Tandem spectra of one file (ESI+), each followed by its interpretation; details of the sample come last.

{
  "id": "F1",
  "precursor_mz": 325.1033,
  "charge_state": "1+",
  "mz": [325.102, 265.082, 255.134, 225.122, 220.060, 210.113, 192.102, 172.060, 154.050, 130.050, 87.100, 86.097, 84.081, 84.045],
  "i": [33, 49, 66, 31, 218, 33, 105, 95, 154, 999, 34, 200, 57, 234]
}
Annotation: Ion C14H17N2O7+, likely [M+H]+ of C14H16N2O7; structure open. tR 124 s.
Peaks:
  84.045 = C4H6NO+
  84.081 = C5H10N+
  86.097 = C5H12N+
  130.050 = C5H8NO3+
  154.050 = C7H8NO3+
  172.060 = C7H10NO4+
  192.102 = C11H14NO2+
  220.060 = C11H10NO4+
  265.082 = C12H13N2O5+ (loss of C2H4O2)
  325.102 = precursor
Candidates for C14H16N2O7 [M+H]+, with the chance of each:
  CC(=O)NC(CCC(=O)Nc1ccc(O)c(C(=O)O)c1)C(=O)O (in silico): 0.15
  CC(=O)NC(CCC(=O)Nc1cc(O)cc(C(=O)O)c1)C(=O)O (in silico): 0.03
  not listed: 0.82

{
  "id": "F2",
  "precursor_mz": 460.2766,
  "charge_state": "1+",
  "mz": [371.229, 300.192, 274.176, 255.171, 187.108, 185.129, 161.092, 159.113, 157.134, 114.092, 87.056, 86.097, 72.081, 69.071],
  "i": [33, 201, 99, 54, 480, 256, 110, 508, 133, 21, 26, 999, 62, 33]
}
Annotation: Ion C20H38N5O7+, likely [M+H]+ of C20H37N5O7; structure open. Likely class: Carboxylic acids and derivatives. tR 125 s.
Peaks:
  72.081 = C4H10N+
  86.097 = C5H12N+
  157.134 = C8H17N2O+
  159.113 = C7H15N2O2+
  161.092 = C6H13N2O3+
  185.129 = C9H17N2O2+
  187.108 = C8H15N2O3+
  255.171 = C13H23N2O3+
  274.176 = C12H24N3O4+
  300.192 = C14H26N3O4+
Candidates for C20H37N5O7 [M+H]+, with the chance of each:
  CCC(C)C(NC(=O)C(NC(=O)C(N)CO)C(C)C)C(=O)NC(C)C(=O)NC(C)C(=O)O (in silico): 0.11
  not listed: 0.89

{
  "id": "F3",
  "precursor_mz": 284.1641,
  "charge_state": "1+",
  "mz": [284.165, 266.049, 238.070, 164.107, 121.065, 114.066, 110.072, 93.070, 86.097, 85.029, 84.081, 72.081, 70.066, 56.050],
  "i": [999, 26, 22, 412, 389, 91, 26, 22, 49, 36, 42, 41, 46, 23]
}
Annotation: The ion is C18H22NO2+. tR 128 s.
Peaks:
  56.050 = C3H6N+
  70.066 = C4H8N+
  72.081 = C4H10N+
  84.081 = C5H10N+
  85.029 = C4H5O2+
  86.097 = C5H12N+
  93.070 = C7H9+
  121.065 = C8H9O+
  164.107 = C10H14NO+
  284.165 = precursor

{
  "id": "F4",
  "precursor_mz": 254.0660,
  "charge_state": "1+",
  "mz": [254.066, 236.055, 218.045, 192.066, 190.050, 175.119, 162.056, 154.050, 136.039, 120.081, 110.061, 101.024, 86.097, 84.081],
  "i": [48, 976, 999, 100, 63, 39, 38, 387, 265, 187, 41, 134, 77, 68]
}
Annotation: Ion C11H12NO6+, likely [M+H]+ of C11H11NO6; structure open. tR 130 s.
Peaks:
  101.024 = C4H5O3+
  110.061 = C6H8NO+
  120.081 = C8H10N+
  136.039 = C7H6NO2+
  154.050 = C7H8NO3+
  190.050 = C10H8NO3+ (loss of CH2O2 + H2O)
  192.066 = C10H10NO3+ (loss of CH2O3)
  218.045 = C11H8NO4+ (loss of 2 H2O)
  236.055 = C11H10NO5+ (loss of H2O)
  254.066 = precursor
Candidates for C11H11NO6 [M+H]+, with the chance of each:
  5-(3-carboxypropanoylamino)-2-hydroxybenzoic acid, O=C(O)CCC(=O)Nc1ccc(O)c(C(=O)O)c1: 0.49
  4-(3-carboxypropanoylamino)-2-hydroxybenzoic acid, O=C(O)CCC(=O)Nc1ccc(C(=O)O)c(O)c1: 0.12
  not listed: 0.39

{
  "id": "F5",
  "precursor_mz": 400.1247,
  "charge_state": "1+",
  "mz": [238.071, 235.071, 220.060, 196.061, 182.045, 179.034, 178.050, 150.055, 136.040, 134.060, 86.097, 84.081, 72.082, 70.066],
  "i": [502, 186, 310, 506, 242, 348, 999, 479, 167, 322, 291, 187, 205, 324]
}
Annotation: The ion is C17H22NO10+. tR 130 s.
Peaks:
  70.066 = C4H8N+
  72.082 = C4H10N+
  84.081 = C5H10N+
  86.097 = C5H12N+
  134.060 = C8H8NO+
  136.040 = C7H6NO2+
  150.055 = C8H8NO2+
  178.050 = C9H8NO3+
  179.034 = C9H7O4+
  182.045 = C8H8NO4+
  196.061 = C9H10NO4+
  220.060 = C11H10NO4+
  238.071 = C11H12NO5+
Candidates, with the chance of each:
  CC(=O)OCC(OC(C)=O)C(OC(C)=O)C1OC(C(=O)O)=CC2OC(C)=NC21 as [M+H]+: 0.26
  CC(=O)NC1C(O)C=C(C(=O)O)OC1C(OC(C)=O)C(COC(C)=O)OC(C)=O as [M+H-H2O]+: 0.13
  not listed: 0.61

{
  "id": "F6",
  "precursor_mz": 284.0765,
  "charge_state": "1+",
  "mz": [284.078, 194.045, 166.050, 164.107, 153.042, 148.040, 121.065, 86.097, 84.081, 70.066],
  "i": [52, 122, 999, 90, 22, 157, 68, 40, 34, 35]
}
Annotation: Ion C12H14NO7+, likely [M+H]+ of C12H13NO7; structure open. tR 132 s.
Peaks:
  121.065 = C8H9O+
  148.040 = C8H6NO2+
  166.050 = C8H8NO3+
  194.045 = C9H8NO4+ (loss of C3H6O3)
  284.078 = precursor

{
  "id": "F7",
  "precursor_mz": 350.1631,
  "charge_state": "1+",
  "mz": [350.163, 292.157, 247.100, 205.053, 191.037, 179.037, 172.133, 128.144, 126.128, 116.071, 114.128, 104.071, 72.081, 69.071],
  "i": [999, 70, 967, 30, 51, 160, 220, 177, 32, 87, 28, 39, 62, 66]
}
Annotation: Ion C18H25ClN3O2+, likely [M+H]+ of C18H24ClN3O2; structure open. Likely class: Quinolines and derivatives. tR 132 s.
Peaks:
  69.071 = C5H9+
  72.081 = C4H10N+
  104.071 = C4H10NO2+
  116.071 = C5H10NO2+
  128.144 = C8H18N+
  172.133 = C9H18NO2+
  179.037 = C9H8ClN2+
  191.037 = C10H8ClN2+
  247.100 = C14H16ClN2+
  292.157 = C16H23ClN3+ (loss of C2H2O2)
  350.163 = precursor
Candidates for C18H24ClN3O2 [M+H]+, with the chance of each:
  CCN(CCCC(C)Nc1ccnc2cc(Cl)ccc12)CC(=O)O (in silico): 0.19
  not listed: 0.81

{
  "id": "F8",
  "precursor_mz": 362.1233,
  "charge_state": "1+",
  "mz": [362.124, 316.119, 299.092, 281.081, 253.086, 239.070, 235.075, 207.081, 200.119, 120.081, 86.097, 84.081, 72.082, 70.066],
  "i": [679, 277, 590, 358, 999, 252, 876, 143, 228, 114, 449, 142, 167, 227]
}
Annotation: The ion is C18H20NO7+. tR 133 s.
Peaks:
  70.066 = C4H8N+
  72.082 = C4H10N+
  84.081 = C5H10N+
  86.097 = C5H12N+
  120.081 = C8H10N+
  207.081 = C15H11O+
  235.075 = C16H11O2+
  239.070 = C15H11O3+
  253.086 = C16H13O3+
  281.081 = C17H13O4+ (loss of CH7NO3)
  299.092 = C17H15O5+ (loss of CH5NO2)
  316.119 = C17H18NO5+ (loss of CH2O2)
  362.124 = precursor

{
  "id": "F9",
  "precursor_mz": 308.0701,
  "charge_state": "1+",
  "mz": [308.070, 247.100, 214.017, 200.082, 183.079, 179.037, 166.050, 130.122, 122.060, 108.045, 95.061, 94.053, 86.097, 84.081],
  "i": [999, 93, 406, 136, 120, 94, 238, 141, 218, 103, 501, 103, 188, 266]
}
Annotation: Ion C13H14N3O4S+, likely [M+H]+ of C13H13N3O4S; structure open. tR 134 s.
Peaks:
  84.081 = C5H10N+
  94.053 = C5H6N2+•
  95.061 = C5H7N2+
  108.045 = C6H6NO+
  122.060 = C7H8NO+
  166.050 = C8H8NO3+
  183.079 = C11H9N3+•
  200.082 = C11H10N3O+
  214.017 = C8H8NO4S+ (loss of C5H6N2)
  308.070 = precursor
Candidates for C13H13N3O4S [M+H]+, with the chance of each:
  2-[4-(pyridin-2-ylsulfamoyl)anilino]acetic acid, O=C(O)CNc1ccc(S(=O)(=O)Nc2ccccn2)cc1: 0.17
  O=C(CO)Nc1ccc(S(=O)(=O)Nc2ccccn2)cc1 (in silico): 0.10
  not listed: 0.73

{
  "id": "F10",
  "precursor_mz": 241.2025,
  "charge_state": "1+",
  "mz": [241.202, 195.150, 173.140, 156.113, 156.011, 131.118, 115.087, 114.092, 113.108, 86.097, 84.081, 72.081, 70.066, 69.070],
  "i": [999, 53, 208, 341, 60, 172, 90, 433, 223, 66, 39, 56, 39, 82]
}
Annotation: Ion C12H25N4O+, likely [M+H]+ of C12H24N4O; structure open. Likely class: Carboxylic acids and derivatives. tR 134 s.
Peaks:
  69.070 = C5H9+
  70.066 = C4H8N+
  72.081 = C4H10N+
  84.081 = C5H10N+
  86.097 = C5H12N+
  113.108 = C6H13N2+
  114.092 = C6H12NO+
  115.087 = C5H11N2O+
  131.118 = C6H15N2O+
  156.113 = C7H14N3O+ (loss of C5H11N)
  173.140 = C7H17N4O+ (loss of C5H8)
  195.150 = C11H19N2O+ (loss of CH6N2)
  241.202 = precursor
Candidates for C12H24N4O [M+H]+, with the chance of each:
  CC(=O)NCCCCNC(N)=NCC=C(C)C: 0.29
  CC(=O)NCCCCN(CC=C(C)C)C(=N)N: 0.24
  not listed: 0.47

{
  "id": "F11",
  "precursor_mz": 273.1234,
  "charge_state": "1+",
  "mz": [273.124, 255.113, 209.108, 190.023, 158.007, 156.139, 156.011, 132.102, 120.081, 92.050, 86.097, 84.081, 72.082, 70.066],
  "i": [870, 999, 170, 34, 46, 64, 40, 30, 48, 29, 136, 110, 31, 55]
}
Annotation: Ion C15H17N2O3+, likely [M+H]+ of C15H16N2O3; structure open. tR 137 s.
Peaks:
  70.066 = C4H8N+
  84.081 = C5H10N+
  86.097 = C5H12N+
  120.081 = C8H10N+
  209.108 = C14H13N2+ (loss of CH2O2 + H2O)
  255.113 = C15H15N2O2+ (loss of H2O)
  273.124 = precursor

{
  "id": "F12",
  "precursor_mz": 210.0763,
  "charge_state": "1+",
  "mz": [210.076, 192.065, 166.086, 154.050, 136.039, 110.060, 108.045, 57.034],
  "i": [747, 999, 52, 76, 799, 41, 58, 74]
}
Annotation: The ion is C10H12NO4+. tR 139 s.
Peaks:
  57.034 = C3H5O+
  108.045 = C6H6NO+
  110.060 = C6H8NO+
  136.039 = C7H6NO2+ (loss of C3H6O2)
  154.050 = C7H8NO3+ (loss of C3H4O)
  166.086 = C9H12NO2+ (loss of CO2)
  192.065 = C10H10NO3+ (loss of H2O)
  210.076 = precursor

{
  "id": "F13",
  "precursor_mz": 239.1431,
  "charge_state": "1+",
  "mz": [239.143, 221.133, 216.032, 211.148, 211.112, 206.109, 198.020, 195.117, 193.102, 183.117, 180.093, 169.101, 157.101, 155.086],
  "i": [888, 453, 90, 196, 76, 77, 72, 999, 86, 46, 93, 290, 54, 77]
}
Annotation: The ion is C17H19O+. tR 140 s.
Peaks:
  155.086 = C12H11+ (loss of C5H8O)
  157.101 = C12H13+ (loss of C5H6O)
  169.101 = C13H13+ (loss of C4H6O)
  183.117 = C14H15+ (loss of C3H4O)
  193.102 = C15H13+ (loss of C2H6O)
  195.117 = C15H15+ (loss of C2H4O)
  211.112 = C15H15O+ (loss of C2H4)
  211.148 = C16H19+ (loss of CO)
  221.133 = C17H17+ (loss of H2O)
  239.143 = precursor

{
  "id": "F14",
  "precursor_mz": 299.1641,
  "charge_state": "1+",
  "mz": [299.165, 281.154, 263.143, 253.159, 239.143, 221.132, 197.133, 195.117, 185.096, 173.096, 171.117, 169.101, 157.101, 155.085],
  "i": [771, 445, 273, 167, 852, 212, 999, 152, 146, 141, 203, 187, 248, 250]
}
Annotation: The ion is C19H23O3+. tR 141 s.
Peaks:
  155.085 = C12H11+
  157.101 = C12H13+
  169.101 = C13H13+
  171.117 = C13H15+
  173.096 = C12H13O+
  185.096 = C13H13O+
  195.117 = C15H15+
  197.133 = C15H17+
  221.132 = C17H17+ (loss of C2H6O3)
  239.143 = C17H19O+ (loss of C2H4O2)
  253.159 = C18H21O+ (loss of CH2O2)
  263.143 = C19H19O+ (loss of 2 H2O)
  281.154 = C19H21O2+ (loss of H2O)
  299.165 = precursor

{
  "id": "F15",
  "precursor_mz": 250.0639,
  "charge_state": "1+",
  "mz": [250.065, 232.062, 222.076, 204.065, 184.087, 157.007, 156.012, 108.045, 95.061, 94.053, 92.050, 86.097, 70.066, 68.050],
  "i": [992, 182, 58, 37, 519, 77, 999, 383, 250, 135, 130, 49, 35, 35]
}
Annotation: C11H11N3O2S, seen as [M+H]+. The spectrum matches Sulfapyridine, Nc1ccc(S(=O)(=O)Nc2ccccn2)cc1 (MSI level 2). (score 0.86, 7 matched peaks). tR 143 s.
Peaks:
  92.050 = C6H6N+ (*c1ccc(N)cc1)
  94.053 = C5H6N2+•
  95.061 = C5H7N2+ (*Nc1ccccn1)
  108.045 = C6H6NO+
  156.012 = C6H6NO2S+ (*S(=O)(=O)c1ccc(N)cc1)
  157.007 = C5H5N2O2S+ (*S(=O)(=O)Nc1ccccn1)
  184.087 = C11H10N3+ (loss of H2O2S)
  250.065 = precursor

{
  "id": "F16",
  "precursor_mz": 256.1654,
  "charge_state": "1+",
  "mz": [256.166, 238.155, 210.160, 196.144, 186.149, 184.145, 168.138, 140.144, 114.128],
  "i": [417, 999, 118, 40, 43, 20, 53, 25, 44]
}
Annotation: Ion C12H22N3O3+, likely [M+H]+ of C12H21N3O3; structure open. tR 144 s.
Peaks:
  114.128 = C7H16N+
  168.138 = C10H18NO+ (loss of C2H4N2O2)
  186.149 = C10H20NO2+ (loss of C2H2N2O)
  196.144 = C10H18N3O+ (loss of C2H4O2)
  210.160 = C11H20N3O+ (loss of CH2O2)
  238.155 = C12H20N3O2+ (loss of H2O)
  256.166 = precursor

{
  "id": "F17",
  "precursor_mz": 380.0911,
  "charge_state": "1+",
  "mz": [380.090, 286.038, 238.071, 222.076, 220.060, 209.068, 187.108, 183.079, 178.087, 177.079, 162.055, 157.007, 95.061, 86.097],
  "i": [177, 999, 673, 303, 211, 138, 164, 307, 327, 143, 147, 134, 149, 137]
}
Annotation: Ion C16H18N3O6S+, likely [M+H]+ of C16H17N3O6S; structure open. tR 146 s.
Peaks:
  86.097 = C5H12N+
  95.061 = C5H7N2+
  157.007 = C5H5N2O2S+
  162.055 = C9H8NO2+
  177.079 = C10H11NO2+•
  178.087 = C10H12NO2+
  209.068 = C10H11NO4+•
  220.060 = C11H10NO4+
  222.076 = C11H12NO4+
  238.071 = C11H12NO5+
  286.038 = C11H12NO6S+ (loss of C5H6N2)
  380.090 = precursor
Candidates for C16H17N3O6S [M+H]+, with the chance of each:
  O=C(O)CCC(Nc1ccc(S(=O)(=O)Nc2ccccn2)cc1)C(=O)O (in silico): 0.09
  O=C(O)CCCC(=O)Nc1ccc(S(=O)(=O)Nc2ccccn2)c(O)c1 (in silico): 0.06
  not listed: 0.85

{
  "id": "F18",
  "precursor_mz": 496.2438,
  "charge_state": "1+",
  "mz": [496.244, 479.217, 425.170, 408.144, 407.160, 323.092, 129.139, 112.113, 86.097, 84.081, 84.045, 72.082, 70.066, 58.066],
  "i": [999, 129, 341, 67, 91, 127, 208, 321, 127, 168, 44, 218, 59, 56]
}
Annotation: Ion C27H34N3O6+, likely [M+H]+ of C27H33N3O6; structure open. tR 146 s.
Peaks:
  58.066 = C3H8N+
  70.066 = C4H8N+
  72.082 = C4H10N+
  84.045 = C4H6NO+
  84.081 = C5H10N+
  86.097 = C5H12N+
  112.113 = C7H14N+
  129.139 = C7H17N2+
  323.092 = C19H15O5+
  407.160 = C23H23N2O5+ (loss of C4H11NO)
  408.144 = C23H22NO6+ (loss of C4H12N2)
  425.170 = C23H25N2O6+ (loss of C4H9N)
  479.217 = C27H31N2O6+ (loss of NH3)
  496.244 = precursor

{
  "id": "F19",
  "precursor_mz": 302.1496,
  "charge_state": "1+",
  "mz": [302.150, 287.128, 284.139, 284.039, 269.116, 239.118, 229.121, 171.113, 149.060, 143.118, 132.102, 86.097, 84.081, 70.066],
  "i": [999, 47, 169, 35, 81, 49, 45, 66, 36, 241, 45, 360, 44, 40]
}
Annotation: Best ion formula, uncertain: C16H20N3O3+. tR 148 s.
Peaks:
  70.066 = C4H8N+
  84.081 = C5H10N+
  86.097 = C5H12N+
  132.102 = C6H14NO2+
  143.118 = C7H15N2O+
  149.060 = C9H9O2+
  171.113 = C8H15N2O2+
  229.121 = C13H15N3O+•
  239.118 = C15H15N2O+ (loss of CH5NO2)
  269.116 = C15H15N3O2+•
  284.139 = C16H18N3O2+ (loss of H2O)
  287.128 = C15H17N3O3+•
  302.150 = precursor

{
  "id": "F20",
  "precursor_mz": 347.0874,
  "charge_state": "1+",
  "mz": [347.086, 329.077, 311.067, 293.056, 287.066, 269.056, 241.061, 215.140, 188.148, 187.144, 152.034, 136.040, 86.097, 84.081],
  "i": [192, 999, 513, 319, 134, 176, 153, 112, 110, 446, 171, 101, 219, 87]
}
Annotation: Ion C16H15N2O7+, likely [M+H]+ of C16H14N2O7; structure open. tR 148 s.
Peaks:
  136.040 = C7H6NO2+
  152.034 = C7H6NO3+
  241.061 = C13H9N2O3+
  269.056 = C14H9N2O4+ (loss of C2H6O3)
  287.066 = C14H11N2O5+ (loss of C2H4O2)
  293.056 = C16H9N2O4+ (loss of 3 H2O)
  311.067 = C16H11N2O5+ (loss of 2 H2O)
  329.077 = C16H13N2O6+ (loss of H2O)
  347.086 = precursor

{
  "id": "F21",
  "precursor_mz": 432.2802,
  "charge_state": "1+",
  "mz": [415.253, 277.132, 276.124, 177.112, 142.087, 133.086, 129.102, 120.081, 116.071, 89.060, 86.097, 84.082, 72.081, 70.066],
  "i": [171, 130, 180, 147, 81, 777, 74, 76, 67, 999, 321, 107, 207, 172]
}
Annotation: The ion is C18H42NO10+. tR 150 s.
Peaks:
  89.060 = C4H9O2+
  133.086 = C6H13O3+
  177.112 = C8H17O4+
  415.253 = C18H39O10+ (loss of NH3)

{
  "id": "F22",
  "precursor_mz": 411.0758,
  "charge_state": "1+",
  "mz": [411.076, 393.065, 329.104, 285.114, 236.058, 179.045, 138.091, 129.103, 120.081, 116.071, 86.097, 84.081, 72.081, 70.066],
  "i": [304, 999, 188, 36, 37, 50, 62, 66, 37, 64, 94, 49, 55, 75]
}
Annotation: Ion C19H15N4O5S+, likely [M+H]+ of C19H14N4O5S; structure open. tR 150 s.
Peaks:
  179.045 = C8H7N2O3+
  329.104 = C19H13N4O2+ (loss of H2O3S)
  393.065 = C19H13N4O4S+ (loss of H2O)
  411.076 = precursor

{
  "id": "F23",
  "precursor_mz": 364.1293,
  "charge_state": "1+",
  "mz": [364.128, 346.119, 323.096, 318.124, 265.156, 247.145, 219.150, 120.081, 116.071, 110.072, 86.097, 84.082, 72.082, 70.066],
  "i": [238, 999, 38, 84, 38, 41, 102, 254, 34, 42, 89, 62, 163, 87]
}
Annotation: C20H18N3O4+ fits the precursor and fragments; [M+H]+ of C20H17N3O4. Structure not assigned. tR 151 s.
Peaks:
  70.066 = C4H8N+
  72.082 = C4H10N+
  84.082 = C5H10N+
  110.072 = C5H8N3+
  120.081 = C8H10N+
  318.124 = C19H16N3O2+ (loss of CH2O2)
  346.119 = C20H16N3O3+ (loss of H2O)
  364.128 = precursor

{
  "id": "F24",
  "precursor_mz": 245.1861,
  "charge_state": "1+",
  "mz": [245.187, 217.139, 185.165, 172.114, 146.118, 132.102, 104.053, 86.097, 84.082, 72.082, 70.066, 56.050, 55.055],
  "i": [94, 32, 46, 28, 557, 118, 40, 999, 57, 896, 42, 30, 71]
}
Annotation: Ion C12H25N2O3+, likely [M+H]+ of C12H24N2O3; structure open. tR 152 s.
Peaks:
  55.055 = C4H7+
  70.066 = C4H8N+
  72.082 = C4H10N+
  84.082 = C5H10N+
  86.097 = C5H12N+
  132.102 = C6H14NO2+
  146.118 = C7H16NO2+ (loss of C5H9NO)
  185.165 = C10H21N2O+ (loss of C2H4O2)
  245.187 = precursor

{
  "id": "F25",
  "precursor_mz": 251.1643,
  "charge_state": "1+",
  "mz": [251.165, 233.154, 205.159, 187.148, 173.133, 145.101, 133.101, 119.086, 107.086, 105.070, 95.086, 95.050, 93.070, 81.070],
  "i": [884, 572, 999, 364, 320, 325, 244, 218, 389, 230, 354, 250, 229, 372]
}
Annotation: The ion is C15H23O3+. tR 153 s.
Peaks:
  81.070 = C6H9+
  93.070 = C7H9+
  95.050 = C6H7O+
  95.086 = C7H11+
  105.070 = C8H9+
  107.086 = C8H11+
  119.086 = C9H11+
  133.101 = C10H13+
  145.101 = C11H13+
  173.133 = C13H17+ (loss of C2H6O3)
  187.148 = C14H19+ (loss of CH2O2 + H2O)
  205.159 = C14H21O+ (loss of CH2O2)
  233.154 = C15H21O2+ (loss of H2O)
  251.165 = precursor

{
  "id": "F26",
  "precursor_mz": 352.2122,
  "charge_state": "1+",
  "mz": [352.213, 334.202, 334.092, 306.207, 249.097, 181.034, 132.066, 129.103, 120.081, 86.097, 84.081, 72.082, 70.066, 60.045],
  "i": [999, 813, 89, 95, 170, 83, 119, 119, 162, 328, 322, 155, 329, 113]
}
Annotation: Ion C19H30NO5+, likely [M+H]+ of C19H29NO5; structure open. tR 155 s.
Peaks:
  60.045 = C2H6NO+
  70.066 = C4H8N+
  72.082 = C4H10N+
  84.081 = C5H10N+
  86.097 = C5H12N+
  120.081 = C8H10N+
  132.066 = C5H10NO3+
  306.207 = C18H28NO3+ (loss of CH2O2)
  334.202 = C19H28NO4+ (loss of H2O)
  352.213 = precursor
Candidates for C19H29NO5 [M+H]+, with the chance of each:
  3-hydroxydecanoyl tyrosine, CCCCCCCC(O)CC(=O)NC(Cc1ccc(O)cc1)C(=O)O (in silico): 0.06
  CCCCCCCCC(O)C(=O)NC(Cc1ccc(O)cc1)C(=O)O (in silico): 0.03
  dipivefrin, CNCC(O)c1ccc(OC(=O)C(C)(C)C)c(OC(=O)C(C)(C)C)c1: 0.03
  not listed: 0.88

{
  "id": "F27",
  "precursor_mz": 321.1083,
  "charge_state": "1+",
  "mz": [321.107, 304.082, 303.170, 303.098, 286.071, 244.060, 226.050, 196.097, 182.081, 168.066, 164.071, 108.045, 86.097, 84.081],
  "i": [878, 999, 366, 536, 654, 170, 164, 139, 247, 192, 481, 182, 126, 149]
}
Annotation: The ion is C15H17N2O6+. tR 157 s.
Peaks:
  84.081 = C5H10N+
  86.097 = C5H12N+
  108.045 = C6H6NO+
  164.071 = C9H10NO2+
  168.066 = C8H10NO3+
  182.081 = C9H12NO3+
  196.097 = C10H14NO3+
  226.050 = C13H8NO3+ (loss of C2H9NO3)
  244.060 = C13H10NO4+ (loss of C2H7NO2)
  286.071 = C15H12NO5+ (loss of H2O + NH3)
  303.098 = C15H15N2O5+ (loss of H2O)
  304.082 = C15H14NO6+ (loss of NH3)
  321.107 = precursor

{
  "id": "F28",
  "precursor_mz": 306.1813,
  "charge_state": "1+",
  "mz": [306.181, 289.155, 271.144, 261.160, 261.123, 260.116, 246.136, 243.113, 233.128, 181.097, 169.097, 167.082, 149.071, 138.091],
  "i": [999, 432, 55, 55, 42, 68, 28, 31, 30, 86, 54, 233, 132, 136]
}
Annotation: Best ion formula, uncertain: C16H24N3O3+. tR 157 s.
Peaks:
  138.091 = C8H12NO+
  149.071 = C8H9N2O+
  167.082 = C8H11N2O2+
  169.097 = C8H13N2O2+
  181.097 = C9H13N2O2+
  233.128 = C13H17N2O2+ (loss of C3H7NO)
  243.113 = C14H15N2O2+ (loss of C2H9NO)
  260.116 = C14H16N2O3+•
  261.123 = C14H17N2O3+ (loss of C2H7N)
  261.160 = C15H21N2O2+ (loss of CH3NO)
  271.144 = C16H19N2O2+ (loss of H2O + NH3)
  289.155 = C16H21N2O3+ (loss of NH3)
  306.181 = precursor

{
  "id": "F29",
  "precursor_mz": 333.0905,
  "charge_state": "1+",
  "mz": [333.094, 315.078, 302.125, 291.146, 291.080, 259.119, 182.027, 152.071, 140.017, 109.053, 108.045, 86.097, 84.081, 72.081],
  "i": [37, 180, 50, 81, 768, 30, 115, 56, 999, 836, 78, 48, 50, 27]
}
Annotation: Ion C16H17N2O4S+, likely [M+H]+ of C16H16N2O4S; structure open. tR 158 s.
Peaks:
  84.081 = C5H10N+
  108.045 = C6H6NO+
  109.053 = C6H7NO+•
  140.017 = C6H6NOS+
  152.071 = C8H10NO2+
  182.027 = C8H8NO2S+
  291.080 = C14H15N2O3S+ (loss of C2H2O)
  333.094 = precursor

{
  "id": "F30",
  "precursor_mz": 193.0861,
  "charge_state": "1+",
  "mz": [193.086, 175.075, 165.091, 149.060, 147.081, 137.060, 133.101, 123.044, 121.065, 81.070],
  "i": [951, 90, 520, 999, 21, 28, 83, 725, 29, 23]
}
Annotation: The ion is C11H13O3+. tR 158 s.
Peaks:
  123.044 = C7H7O2+ (loss of C4H6O)
  149.060 = C9H9O2+ (loss of C2H4O)
  165.091 = C10H13O2+ (loss of CO)
  175.075 = C11H11O2+ (loss of H2O)
  193.086 = precursor

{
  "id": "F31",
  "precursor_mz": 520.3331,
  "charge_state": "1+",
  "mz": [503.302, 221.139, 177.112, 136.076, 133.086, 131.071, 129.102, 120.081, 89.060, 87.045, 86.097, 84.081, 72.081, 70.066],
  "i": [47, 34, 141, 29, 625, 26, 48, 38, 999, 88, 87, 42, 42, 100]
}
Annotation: The ion is C22H50NO12+. Likely class: Organooxygen compounds. tR 160 s.
Peaks:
  87.045 = C4H7O2+
  89.060 = C4H9O2+
  133.086 = C6H13O3+
  177.112 = C8H17O4+

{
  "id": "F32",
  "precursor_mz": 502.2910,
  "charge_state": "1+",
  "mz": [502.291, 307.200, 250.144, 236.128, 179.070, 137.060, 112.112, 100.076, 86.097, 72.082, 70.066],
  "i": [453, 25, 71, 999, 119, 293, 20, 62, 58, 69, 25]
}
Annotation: The ion is C27H40N3O6+. Likely class: Phenols. tR 160 s.
Peaks:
  72.082 = C4H10N+
  86.097 = C5H12N+
  100.076 = C5H10NO+
  137.060 = C8H9O2+
  179.070 = C10H11O3+
  236.128 = C13H18NO3+
  250.144 = C14H20NO3+
  502.291 = precursor

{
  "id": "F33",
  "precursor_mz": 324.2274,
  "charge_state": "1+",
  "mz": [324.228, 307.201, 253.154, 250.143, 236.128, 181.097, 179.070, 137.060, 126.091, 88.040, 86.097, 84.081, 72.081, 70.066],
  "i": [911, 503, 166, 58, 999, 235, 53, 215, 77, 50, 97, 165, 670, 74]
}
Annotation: Ion C17H30N3O3+, likely [M+H]+ of C17H29N3O3; structure open. tR 163 s.
Peaks:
  70.066 = C4H8N+
  72.081 = C4H10N+
  84.081 = C5H10N+
  86.097 = C5H12N+
  88.040 = C3H6NO2+
  126.091 = C7H12NO+
  137.060 = C8H9O2+
  179.070 = C10H11O3+
  181.097 = C9H13N2O2+
  236.128 = C13H18NO3+ (loss of C4H12N2)
  250.143 = C14H20NO3+ (loss of C3H10N2)
  253.154 = C13H21N2O3+ (loss of C4H9N)
  307.201 = C17H27N2O3+ (loss of NH3)
  324.228 = precursor
Candidates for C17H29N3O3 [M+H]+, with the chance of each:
  COc1cc(CCC(=O)NCCCNCCCCN)ccc1O (in silico): 0.19
  COc1cc(CCC(=O)NCCCCNCCCN)ccc1O (in silico): 0.03
  not listed: 0.78

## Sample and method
Sample origin: Homo sapiens
Mass spectrometer: Q Exactive
Sample metadata: clinical group: rheumatoid arthritis; time: visit T3; material: feces; treatment: anti-inflammatory diet; extract: methanol-water (1:1); method: C18 reverse phase, ESI positive, Q Exactive
Project: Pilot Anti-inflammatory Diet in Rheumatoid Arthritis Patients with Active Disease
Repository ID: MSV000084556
